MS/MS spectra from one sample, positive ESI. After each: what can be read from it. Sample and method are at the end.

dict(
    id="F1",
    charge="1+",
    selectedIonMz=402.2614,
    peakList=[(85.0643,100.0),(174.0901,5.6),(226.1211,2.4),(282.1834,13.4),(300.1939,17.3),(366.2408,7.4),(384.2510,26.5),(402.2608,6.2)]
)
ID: C24H36NO4+; most likely C24H35NO4 as [M+H]+. No structure assigned. RT 430 s.
Peak assignments: 85.0643 = C5H9O+ | 174.0901 = C11H12NO+ | 282.1834 = C19H24NO+ | 300.1939 = C19H26NO2+ | 366.2408 = C24H32NO2+ (2 H2O lost) | 384.2510 = C24H34NO3+ (H2O lost) | 402.2608 = C24H36NO4+ (precursor)

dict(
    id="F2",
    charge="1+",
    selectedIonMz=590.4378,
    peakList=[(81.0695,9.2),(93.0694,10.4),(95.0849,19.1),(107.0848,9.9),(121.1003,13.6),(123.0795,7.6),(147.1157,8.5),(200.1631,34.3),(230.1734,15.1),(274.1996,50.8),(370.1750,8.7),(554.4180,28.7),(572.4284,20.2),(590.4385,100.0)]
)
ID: The ion is C35H60NO6+. RT 431 s.
Peak assignments: 81.0695 = C6H9+ | 93.0694 = C7H9+ | 95.0849 = C7H11+ | 107.0848 = C8H11+ | 121.1003 = C9H13+ | 123.0795 = C8H11O+ | 147.1157 = C11H15+ | 200.1631 = C11H22NO2+ | 230.1734 = C12H24NO3+ | 274.1996 = C14H28NO4+ | 554.4180 = C35H56NO4+ (2 H2O lost) | 572.4284 = C35H58NO5+ (H2O lost) | 590.4385 = C35H60NO6+ (precursor)

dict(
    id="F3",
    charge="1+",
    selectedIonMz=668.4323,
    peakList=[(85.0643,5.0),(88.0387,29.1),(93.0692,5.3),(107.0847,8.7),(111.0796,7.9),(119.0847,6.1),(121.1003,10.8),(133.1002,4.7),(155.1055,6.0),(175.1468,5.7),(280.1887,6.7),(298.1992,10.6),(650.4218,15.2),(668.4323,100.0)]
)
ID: The ion is C36H62NO10+. RT 432 s.
Peak assignments: 85.0643 = C5H9O+ | 88.0387 = C3H6NO2+ | 93.0692 = C7H9+ | 107.0847 = C8H11+ | 111.0796 = C7H11O+ | 119.0847 = C9H11+ | 121.1003 = C9H13+ | 133.1002 = C10H13+ | 155.1055 = C9H15O2+ | 175.1468 = C13H19+ | 280.1887 = C16H26NO3+ | 298.1992 = C16H28NO4+ | 650.4218 = C36H60NO9+ (H2O lost) | 668.4323 = C36H62NO10+ (precursor)

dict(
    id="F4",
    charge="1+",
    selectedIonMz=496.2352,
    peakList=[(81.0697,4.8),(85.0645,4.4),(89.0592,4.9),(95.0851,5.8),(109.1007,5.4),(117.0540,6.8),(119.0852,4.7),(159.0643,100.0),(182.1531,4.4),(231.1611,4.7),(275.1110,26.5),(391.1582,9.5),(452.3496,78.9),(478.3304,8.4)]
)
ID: C21H38NO12+; most likely C21H34O12 as [M+NH4]+. No structure assigned. RT 433 s.
Peak assignments: 81.0697 = C6H9+ | 85.0645 = C5H9O+ | 89.0592 = C4H9O2+ | 95.0851 = C7H11+ | 109.1007 = C8H13+ | 117.0540 = C5H9O3+ | 119.0852 = C9H11+ | 159.0643 = C7H11O4+ | 182.1531 = C11H20NO+ | 275.1110 = C12H19O7+ | 391.1582 = C17H27O10+

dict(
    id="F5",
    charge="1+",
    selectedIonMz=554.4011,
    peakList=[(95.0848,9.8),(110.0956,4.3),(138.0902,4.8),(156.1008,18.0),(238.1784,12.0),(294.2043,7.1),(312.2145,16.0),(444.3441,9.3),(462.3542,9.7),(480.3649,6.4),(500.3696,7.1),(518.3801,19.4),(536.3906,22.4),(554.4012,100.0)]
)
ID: C31H56NO7+; most likely C31H55NO7 as [M+H]+. No structure assigned. RT 434 s.
Peak assignments: 95.0848 = C7H11+ | 110.0956 = C7H12N+ | 138.0902 = C8H12NO+ | 156.1008 = C8H14NO2+ | 238.1784 = C14H24NO2+ | 294.2043 = C17H28NO3+ | 312.2145 = C17H30NO4+ | 444.3441 = C28H46NO3+ | 462.3542 = C28H48NO4+ (C3H8O3 lost) | 480.3649 = C28H50NO5+ (C3H6O2 lost) | 500.3696 = C31H50NO4+ (3 H2O lost) | 518.3801 = C31H52NO5+ (2 H2O lost) | 536.3906 = C31H54NO6+ (H2O lost) | 554.4012 = C31H56NO7+ (precursor)

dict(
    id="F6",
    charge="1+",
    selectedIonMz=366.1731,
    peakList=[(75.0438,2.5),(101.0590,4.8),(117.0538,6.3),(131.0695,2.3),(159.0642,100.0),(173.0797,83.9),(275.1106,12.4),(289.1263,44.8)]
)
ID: C15H28NO9+; most likely C15H24O9 as [M+NH4]+. No structure assigned. RT 435 s.
Peak assignments: 101.0590 = C5H9O2+ | 117.0538 = C5H9O3+ | 159.0642 = C7H11O4+ | 173.0797 = C8H13O4+ | 275.1106 = C12H19O7+ (C3H9NO2 lost) | 289.1263 = C13H21O7+ (C2H7NO2 lost)

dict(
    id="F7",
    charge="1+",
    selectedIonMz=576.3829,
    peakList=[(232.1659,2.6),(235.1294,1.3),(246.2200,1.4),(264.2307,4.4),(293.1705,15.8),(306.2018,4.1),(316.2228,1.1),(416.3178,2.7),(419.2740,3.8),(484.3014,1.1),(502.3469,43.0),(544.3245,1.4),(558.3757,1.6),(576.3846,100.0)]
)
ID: C31H55NNaO7+; most likely C31H55NO7 as [M+Na]+. No structure assigned. RT 436 s.
Peak assignments: 232.1659 = C13H23NNaO+ | 264.2307 = C17H30NO+ | 293.1705 = C15H26NaO4+ | 306.2018 = C16H29NNaO3+ | 419.2740 = C23H40NaO5+ | 502.3469 = C28H49NNaO5+ (C3H6O2 lost) | 576.3846 = C31H55NNaO7+ (precursor)

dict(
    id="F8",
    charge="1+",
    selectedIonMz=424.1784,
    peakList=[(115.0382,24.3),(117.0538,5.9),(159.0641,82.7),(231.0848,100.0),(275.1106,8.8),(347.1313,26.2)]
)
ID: C17H30NO11+; most likely C17H26O11 as [M+NH4]+. No structure assigned. Class: Carboxylic acids and derivatives. RT 437 s.
Peak assignments: 115.0382 = C5H7O3+ | 117.0538 = C5H9O3+ | 159.0641 = C7H11O4+ | 231.0848 = C10H15O6+ | 275.1106 = C12H19O7+ | 347.1313 = C15H23O9+ (C2H7NO2 lost)

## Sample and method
Source given for the study: environmental samples
Instrument: Q Exactive
Preparation in this study: Seawater DOM extracted by PPL solid-phase extraction; aerosol samples collected on filters; LC-MS/MS on Q Exactive; 10 uL injection for DOM.
Sample: setting: BEAST 2018 mesocosm experiment; material: sea spray aerosol; time: time point A; bloom: 2
Title: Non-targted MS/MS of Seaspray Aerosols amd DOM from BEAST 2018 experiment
